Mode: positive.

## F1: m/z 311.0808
311.0805=1.00 "C12H15N4O4S+ precursor"
156.0770=0.96 "C6H10N3O2+ (piece *Nc1cc(OC)nc(OC)n1)"
156.0115=0.79 "C6H6NO2S+ (piece *S(=O)(=O)c1ccc(N)cc1)"
108.0446=0.42 "C6H6NO+"
245.1042=0.16 "C12H13N4O2+"
218.0240=0.07 "C6H8N3O4S+ (piece *S(=O)(=O)Nc1cc(OC)nc(OC)n1)"
68.0498=0.07
230.0801=0.04
153.1144=0.03
78.0655=0.03
Assignment: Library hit: Sulfadimethoxine; C12H14N4O4S; [M+H]+; COc1cc(NS(=O)(=O)c2ccc(N)cc2)nc(OC)n1. Eluted at 3.7 min.

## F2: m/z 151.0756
105.0701=1.00 "C8H9+"
151.0757=0.70 "C9H11O2+ precursor"
133.0650=0.44 "C9H9O+"
64.9176=0.05
79.0541=0.05 "C6H7+"
71.0937=0.05
91.9950=0.05
65.9718=0.05
125.9274=0.05
Assignment: Likely formula C9H10O2 ([M+H]+, ion C9H11O2+). (p = 0.86). Eluted at 6.1 min.
Possible structures for C9H10O2 [M+H]+ (probability): 0.30 Hydrocinnamic acid, O=C(O)CCc1ccccc1 | 0.05 CC(=O)c1cc(C)ccc1O | 0.65 other

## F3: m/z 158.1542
158.1543=1.00 "C9H20NO+ precursor"
102.0915=0.48 "C5H12NO+"
57.0705=0.11 "C4H9+"
103.0947=0.01
90.9769=0.01
64.9776=0.01
155.0467=0.01
117.9599=0.01
Assignment: Likely formula C9H19NO ([M+H]+, ion C9H20NO+). (p = 0.98). Eluted at 4.6 min.

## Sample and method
Instrument: Q Exactive
Run type: blank
Method: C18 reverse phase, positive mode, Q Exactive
Dataset: ONR Primary - Stool
Accession: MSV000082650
